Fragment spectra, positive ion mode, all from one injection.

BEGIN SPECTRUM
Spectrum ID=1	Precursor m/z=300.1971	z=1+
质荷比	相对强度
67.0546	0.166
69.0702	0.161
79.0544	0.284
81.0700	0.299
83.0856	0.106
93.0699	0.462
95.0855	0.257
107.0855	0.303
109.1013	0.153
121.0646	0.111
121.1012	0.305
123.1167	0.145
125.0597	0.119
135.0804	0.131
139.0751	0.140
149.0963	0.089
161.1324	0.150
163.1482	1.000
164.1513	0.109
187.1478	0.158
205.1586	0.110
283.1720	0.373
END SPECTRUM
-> Ion formula C16H30NO2S+; adduct and structure open. Confidence 0.93. tR 255 s.
Peak assignments: 283.1720: C16H27O2S+ (NH3 lost) | 205.1586: C14H21O+ (C2H9NOS lost) | 187.1478: C14H19+ (C2H11NO2S lost) | 163.1482: C12H19+ (C4H11NO2S lost) | 161.1324: C12H17+ (C4H13NO2S lost) | 149.0963: C10H13O+ (C6H17NOS lost) | 139.0751: C8H11O2+ (C8H19NS lost) | 135.0804: C9H11O+ (C7H19NOS lost) | 125.0597: C7H9O2+ (C9H21NS lost) | 123.1167: C9H15+ (C7H15NO2S lost) | 121.0646: C8H9O+ (C8H21NOS lost) | 109.1013: C8H13+ (C8H17NO2S lost) | 107.0855: C8H11+ (C8H19NO2S lost) | 95.0855: C7H11+ | 93.0699: C7H9+ | 83.0856: C6H11+ | 81.0700: C6H9+ | 79.0544: C6H7+ | 69.0702: C5H9+ | 67.0546: C5H7+

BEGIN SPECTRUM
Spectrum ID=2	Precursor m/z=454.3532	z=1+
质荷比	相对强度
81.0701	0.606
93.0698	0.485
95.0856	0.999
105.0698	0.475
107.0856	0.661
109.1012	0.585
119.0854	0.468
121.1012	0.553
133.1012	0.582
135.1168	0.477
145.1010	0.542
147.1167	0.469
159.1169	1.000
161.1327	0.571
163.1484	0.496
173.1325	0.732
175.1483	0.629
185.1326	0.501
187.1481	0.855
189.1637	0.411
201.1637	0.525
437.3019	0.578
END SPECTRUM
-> Tentative composition C26H48NO5+. Confidence 0.88. tR 260 s.
Chance of each structure for C26H44O5 [M+NH4]+: 9% CCC1C(O)C2C3CCC(C(C)CCC(=O)O)C3(C)CC(O)C2C2(C)CCC(O)CC12 | 7% CCOC(=O)CCC(C)C1CCC2C3C(O)C(O)C4CC(O)CCC4(C)C3CCC12C | 84% none of these
Peak assignments: 201.1637: C15H21+ | 189.1637: C14H21+ | 187.1481: C14H19+ | 185.1326: C14H17+ | 175.1483: C13H19+ | 173.1325: C13H17+ | 163.1484: C12H19+ | 161.1327: C12H17+ | 159.1169: C12H15+ | 147.1167: C11H15+ | 145.1010: C11H13+ | 135.1168: C10H15+ | 133.1012: C10H13+ | 119.0854: C9H11+ | 109.1012: C8H13+ | 107.0856: C8H11+ | 105.0698: C8H9+ | 95.0856: C7H11+ | 93.0698: C7H9+ | 81.0701: C6H9+

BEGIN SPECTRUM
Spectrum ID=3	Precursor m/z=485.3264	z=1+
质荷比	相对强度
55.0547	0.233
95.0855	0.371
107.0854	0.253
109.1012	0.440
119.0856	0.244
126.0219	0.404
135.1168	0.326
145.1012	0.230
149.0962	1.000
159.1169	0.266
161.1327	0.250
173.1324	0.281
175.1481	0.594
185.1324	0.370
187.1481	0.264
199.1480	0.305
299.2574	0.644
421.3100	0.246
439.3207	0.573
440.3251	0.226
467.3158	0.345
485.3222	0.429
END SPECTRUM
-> Ion C30H45O5+, likely [M+H]+ of C30H44O5; structure open. Class: Prenol lipids. Confidence 0.79. tR 293 s.
Peak assignments: 485.3222: C30H45O5+ (precursor) | 467.3158: C30H43O4+ (H2O lost) | 439.3207: C29H43O3+ (CH2O2 lost) | 421.3100: C29H41O2+ (CH2O2 + H2O lost) | 299.2574: C18H35O3+ (C12H10O2 lost) | 199.1480: C15H19+ | 187.1481: C14H19+ | 185.1324: C14H17+ | 175.1481: C13H19+ | 173.1324: C13H17+ | 161.1327: C12H17+ | 159.1169: C12H15+ | 149.0962: C10H13O+ | 145.1012: C11H13+ | 135.1168: C10H15+ | 119.0856: C9H11+ | 109.1012: C8H13+ | 107.0854: C8H11+ | 95.0855: C7H11+ | 55.0547: C4H7+

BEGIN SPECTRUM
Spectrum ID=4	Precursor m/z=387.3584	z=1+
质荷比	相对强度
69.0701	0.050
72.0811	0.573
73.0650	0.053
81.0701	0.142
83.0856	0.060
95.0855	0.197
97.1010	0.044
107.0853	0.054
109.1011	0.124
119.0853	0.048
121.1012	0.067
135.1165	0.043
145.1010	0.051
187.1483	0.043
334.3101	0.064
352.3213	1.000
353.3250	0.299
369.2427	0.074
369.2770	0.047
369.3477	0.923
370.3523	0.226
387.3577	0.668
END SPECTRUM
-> Ion C22H47N2O3+, likely [M+H]+ of C22H46N2O3; structure open. Confidence 0.96. tR 275 s.
Chance of each structure for C22H46N2O3 [M+H]+: 11% CCCCCCCCC(O)C(O)CCCCCCCC(=O)NCCCCN (in silico) | 89% none of these
Peak assignments: 387.3577: C22H47N2O3+ (precursor) | 369.3477: C22H45N2O2+ (H2O lost) | 352.3213: C22H42NO2+ (H2O + NH3 lost) | 334.3101: C22H40NO+ (2 H2O + NH3 lost) | 187.1483: C14H19+ | 145.1010: C11H13+ | 135.1165: C10H15+ | 119.0853: C9H11+ | 109.1011: C8H13+ | 107.0853: C8H11+ | 97.1010: C7H13+ | 95.0855: C7H11+ | 83.0856: C6H11+ | 81.0701: C6H9+ | 73.0650: C4H9O+ | 72.0811: C4H10N+ | 69.0701: C5H9+

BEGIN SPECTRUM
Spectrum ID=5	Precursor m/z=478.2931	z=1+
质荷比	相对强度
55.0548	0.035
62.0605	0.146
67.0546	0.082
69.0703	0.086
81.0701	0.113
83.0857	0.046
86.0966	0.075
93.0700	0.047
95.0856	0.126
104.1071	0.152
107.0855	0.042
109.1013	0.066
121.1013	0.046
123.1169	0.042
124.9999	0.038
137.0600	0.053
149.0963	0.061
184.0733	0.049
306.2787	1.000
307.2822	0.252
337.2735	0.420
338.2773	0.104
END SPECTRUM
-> Level 3: LPE 18:2 | C23H44NO7P | [M+H]+. Double-bond position and branching are not determined. tR 302 s.
Peak assignments: 337.2735: C21H37O3+ (C2H8NO4P lost) | 306.2787: C20H36NO+ (C3H9O6P lost) | 149.0963: C10H13O+ | 137.0600: C8H9O2+ | 123.1169: C9H15+ | 109.1013: C8H13+ | 107.0855: C8H11+ | 95.0856: C7H11+ | 93.0700: C7H9+ | 83.0857: C6H11+ | 81.0701: C6H9+ | 69.0703: C5H9+ | 67.0546: C5H7+ | 62.0605: C2H8NO+

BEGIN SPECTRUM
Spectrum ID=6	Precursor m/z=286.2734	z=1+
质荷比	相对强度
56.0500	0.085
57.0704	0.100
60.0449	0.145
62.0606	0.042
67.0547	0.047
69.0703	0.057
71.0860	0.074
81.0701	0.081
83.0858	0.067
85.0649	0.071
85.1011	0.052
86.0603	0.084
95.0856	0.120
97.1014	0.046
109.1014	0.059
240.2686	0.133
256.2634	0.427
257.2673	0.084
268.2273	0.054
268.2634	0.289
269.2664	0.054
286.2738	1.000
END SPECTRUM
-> Ion formula C17H36NO2+; adduct and structure open. Confidence 1.00. tR 301 s.
Peak assignments: 286.2738: C17H36NO2+ (precursor) | 268.2634: C17H34NO+ (H2O lost) | 256.2634: C16H34NO+ (CH2O lost) | 240.2686: C16H34N+ (CH2O2 lost) | 109.1014: C8H13+ (C9H23NO2 lost) | 97.1014: C7H13+ (C10H23NO2 lost) | 95.0856: C7H11+ (C10H25NO2 lost) | 86.0603: C4H8NO+ | 85.1011: C6H13+ | 85.0649: C5H9O+ | 83.0858: C6H11+ | 81.0701: C6H9+ | 71.0860: C5H11+ | 69.0703: C5H9+ | 67.0547: C5H7+ | 62.0606: C2H8NO+ | 60.0449: C2H6NO+ | 57.0704: C4H9+ | 56.0500: C3H6N+

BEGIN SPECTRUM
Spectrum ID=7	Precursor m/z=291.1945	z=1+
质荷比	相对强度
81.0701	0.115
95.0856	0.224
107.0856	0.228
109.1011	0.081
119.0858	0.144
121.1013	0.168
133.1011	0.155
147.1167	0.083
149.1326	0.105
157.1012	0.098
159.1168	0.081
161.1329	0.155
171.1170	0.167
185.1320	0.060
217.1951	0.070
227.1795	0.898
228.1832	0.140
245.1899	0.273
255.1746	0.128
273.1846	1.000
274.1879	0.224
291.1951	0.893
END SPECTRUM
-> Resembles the [M+H-H2O]+ spectrum of 12,15-dihydroxy-7-methyl-8-oxabicyclo[11.3.0]hexadeca-2,10-dien-9-one (CC1CCCC=CC2CC(O)CC2C(O)C=CC(=O)O1, m/z 263.1642); the precursor differs by +C2H4. That gives C18H27O3+. Treat the relationship as a lead only. tR 263 s.
Peak assignments: 291.1951: C18H27O3+ (precursor) | 273.1846: C18H25O2+ (H2O lost) | 255.1746: C18H23O+ (2 H2O lost) | 245.1899: C17H25O+ (CH2O2 lost) | 227.1795: C17H23+ (CH2O2 + H2O lost) | 217.1951: C16H25+ (C2H2O3 lost) | 185.1320: C14H17+ (C4H10O3 lost) | 171.1170: C13H15+ (C5H12O3 lost) | 161.1329: C12H17+ (C6H10O3 lost) | 159.1168: C12H15+ (C6H12O3 lost) | 157.1012: C12H13+ (C6H14O3 lost) | 149.1326: C11H17+ (C7H10O3 lost) | 147.1167: C11H15+ (C7H12O3 lost) | 133.1011: C10H13+ (C8H14O3 lost) | 119.0858: C9H11+ (C9H16O3 lost) | 109.1011: C8H13+ (C10H14O3 lost) | 107.0856: C8H11+ (C10H16O3 lost) | 95.0856: C7H11+ (C11H16O3 lost) | 81.0701: C6H9+

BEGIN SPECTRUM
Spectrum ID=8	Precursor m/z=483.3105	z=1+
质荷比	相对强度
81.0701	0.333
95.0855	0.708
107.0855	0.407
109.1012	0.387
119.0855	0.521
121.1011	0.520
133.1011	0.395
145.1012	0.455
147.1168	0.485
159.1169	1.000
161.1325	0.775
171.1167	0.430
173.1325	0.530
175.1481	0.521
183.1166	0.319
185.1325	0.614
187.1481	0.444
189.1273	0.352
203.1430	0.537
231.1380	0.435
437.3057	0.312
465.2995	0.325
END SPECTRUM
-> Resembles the [M+H-H2O]+ spectrum of Arjungenin (CC1(C)CCC2(C(=O)O)CCC3(C)C(=CCC4C5(C)CC(O)C(O)C(C)(CO)C5CCC43C)C2C1O, m/z 487.3418); the precursor differs by -H4. Ion formula C30H43O5+. The formula is firmer than the structure. tR 282 s.
Peak assignments: 465.2995: C30H41O4+ (H2O lost) | 437.3057: C29H41O3+ (CH2O2 lost) | 231.1380: C15H19O2+ | 189.1273: C13H17O+ | 187.1481: C14H19+ | 185.1325: C14H17+ | 183.1166: C14H15+ | 175.1481: C13H19+ | 173.1325: C13H17+ | 171.1167: C13H15+ | 161.1325: C12H17+ | 159.1169: C12H15+ | 147.1168: C11H15+ | 145.1012: C11H13+ | 133.1011: C10H13+ | 119.0855: C9H11+ | 109.1012: C8H13+ | 95.0855: C7H11+

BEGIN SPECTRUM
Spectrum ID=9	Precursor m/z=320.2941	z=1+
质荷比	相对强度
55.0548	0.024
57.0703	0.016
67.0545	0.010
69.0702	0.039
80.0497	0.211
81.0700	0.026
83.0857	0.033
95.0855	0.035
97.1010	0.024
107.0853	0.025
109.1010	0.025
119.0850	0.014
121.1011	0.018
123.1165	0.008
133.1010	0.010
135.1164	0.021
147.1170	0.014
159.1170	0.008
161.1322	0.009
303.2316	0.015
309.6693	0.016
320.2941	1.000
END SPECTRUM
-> Ion formula C21H38NO+; adduct and structure open. Confidence 0.99. tR 273 s.
Peak assignments: 320.2941: C21H38NO+ (precursor) | 161.1322: C12H17+ (C9H21NO lost) | 147.1170: C11H15+ (C10H23NO lost) | 135.1164: C10H15+ (C11H23NO lost) | 133.1010: C10H13+ (C11H25NO lost) | 119.0850: C9H11+ | 109.1010: C8H13+ | 107.0853: C8H11+ | 97.1010: C7H13+ | 95.0855: C7H11+ | 83.0857: C6H11+ | 81.0700: C6H9+ | 80.0497: C5H6N+ | 69.0702: C5H9+ | 67.0545: C5H7+ | 57.0703: C4H9+ | 55.0548: C4H7+

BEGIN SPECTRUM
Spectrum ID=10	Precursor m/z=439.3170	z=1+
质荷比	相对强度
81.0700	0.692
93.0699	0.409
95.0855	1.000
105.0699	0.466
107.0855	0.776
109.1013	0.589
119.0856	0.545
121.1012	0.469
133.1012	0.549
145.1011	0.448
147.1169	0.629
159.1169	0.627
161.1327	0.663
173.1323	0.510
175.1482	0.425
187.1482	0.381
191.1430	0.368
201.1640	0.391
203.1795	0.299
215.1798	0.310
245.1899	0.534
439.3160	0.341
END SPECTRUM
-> Precursor ion composition C24H43N2O5+; no structure assigned. tR 244 s.
Peak assignments: 439.3160: C24H43N2O5+ (precursor) | 245.1899: C17H25O+ (C7H18N2O4 lost) | 215.1798: C16H23+ | 203.1795: C15H23+ | 201.1640: C15H21+ | 191.1430: C13H19O+ | 187.1482: C14H19+ | 175.1482: C13H19+ | 173.1323: C13H17+ | 161.1327: C12H17+ | 159.1169: C12H15+ | 147.1169: C11H15+ | 145.1011: C11H13+ | 133.1012: C10H13+ | 119.0856: C9H11+ | 109.1013: C8H13+ | 107.0855: C8H11+ | 105.0699: C8H9+ | 95.0855: C7H11+ | 93.0699: C7H9+ | 81.0700: C6H9+

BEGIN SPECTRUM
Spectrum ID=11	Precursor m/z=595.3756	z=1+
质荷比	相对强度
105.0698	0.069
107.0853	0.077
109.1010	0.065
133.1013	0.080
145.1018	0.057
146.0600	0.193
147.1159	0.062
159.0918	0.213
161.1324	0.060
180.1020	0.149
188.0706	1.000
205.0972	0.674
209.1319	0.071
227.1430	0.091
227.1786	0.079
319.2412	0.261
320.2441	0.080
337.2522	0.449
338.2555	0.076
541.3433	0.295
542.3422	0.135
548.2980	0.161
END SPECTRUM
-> Level 3: C35H50N2O6 | [M+H]+ | Trp-CA or isomer | CC(CCC(=O)NC(Cc1c[nH]c2ccccc12)C(=O)O)C1CCC2C3C(O)CC4CC(O)CCC4(C)C3CC(O)C12C Alternative with the same formula: Trp-bMCA (CC(CCC(=O)NC(Cc1c[nH]c2ccccc12)C(=O)O)C1CCC2C3C(O)C(O)C4CC(O)CCC4(C)C3CCC12C). tR 276 s.
Peak assignments: 541.3433: C35H45N2O3+ (3 H2O lost) | 337.2522: C24H33O+ | 319.2412: C24H31+ | 227.1786: C17H23+ | 227.1430: C16H19O+ | 209.1319: C16H17+ | 205.0972: C11H13N2O2+ | 188.0706: C11H10NO2+ | 159.0918: C10H11N2+ | 147.1159: C11H15+ | 146.0600: C9H8NO+ | 145.1018: C11H13+ | 133.1013: C10H13+ | 107.0853: C8H11+

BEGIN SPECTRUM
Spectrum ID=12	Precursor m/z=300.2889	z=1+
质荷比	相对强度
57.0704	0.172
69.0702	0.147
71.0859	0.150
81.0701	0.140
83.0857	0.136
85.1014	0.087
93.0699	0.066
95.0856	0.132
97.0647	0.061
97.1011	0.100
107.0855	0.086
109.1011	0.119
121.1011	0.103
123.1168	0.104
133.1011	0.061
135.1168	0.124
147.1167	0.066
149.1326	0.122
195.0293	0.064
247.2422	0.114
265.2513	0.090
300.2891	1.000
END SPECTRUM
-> Ion formula C18H38NO2+; adduct and structure open. Confidence 1.00. tR 266 s.
Peak assignments: 300.2891: C18H38NO2+ (precursor) | 265.2513: C18H33O+ (H2O + NH3 lost) | 247.2422: C18H31+ (2 H2O + NH3 lost) | 149.1326: C11H17+ (C7H21NO2 lost) | 147.1167: C11H15+ (C7H23NO2 lost) | 135.1168: C10H15+ (C8H23NO2 lost) | 133.1011: C10H13+ (C8H25NO2 lost) | 123.1168: C9H15+ (C9H23NO2 lost) | 109.1011: C8H13+ (C10H25NO2 lost) | 107.0855: C8H11+ (C10H27NO2 lost) | 97.1011: C7H13+ | 97.0647: C6H9O+ | 95.0856: C7H11+ | 93.0699: C7H9+ | 85.1014: C6H13+ | 83.0857: C6H11+ | 81.0701: C6H9+ | 71.0859: C5H11+ | 69.0702: C5H9+ | 57.0704: C4H9+

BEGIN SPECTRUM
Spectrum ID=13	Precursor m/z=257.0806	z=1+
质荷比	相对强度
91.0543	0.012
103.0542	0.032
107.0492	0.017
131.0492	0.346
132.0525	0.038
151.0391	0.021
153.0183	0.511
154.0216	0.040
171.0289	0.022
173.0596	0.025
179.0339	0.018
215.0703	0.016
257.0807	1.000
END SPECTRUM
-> [M+H]+ of Pinocembrin (C15H12O4); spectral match. O=C1CC(c2ccccc2)Oc2cc(O)cc(O)c21. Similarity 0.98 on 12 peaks. tR 265 s.
Peak assignments: 257.0807: C15H13O4+ (precursor) | 215.0703: C13H11O3+ (C2H2O lost) | 179.0339: C9H7O4+ (C6H6 lost) | 173.0596: C11H9O2+ (C4H4O2 lost) | 153.0183: C7H5O4+ (C8H8 lost) | 151.0391: C8H7O3+ (C7H6O lost) | 131.0492: C9H7O+ (C6H6O3 lost) | 107.0492: C7H7O+ (C8H6O3 lost) | 103.0542: C8H7+ (C7H6O4 lost)

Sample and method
Organism: Mus musculus
MS platform: Q Exactive
Study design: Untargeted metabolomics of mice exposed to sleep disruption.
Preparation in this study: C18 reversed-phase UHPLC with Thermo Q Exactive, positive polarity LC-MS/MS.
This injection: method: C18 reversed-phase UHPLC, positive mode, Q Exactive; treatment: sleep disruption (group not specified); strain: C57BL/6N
Study: ONR MouseStudy
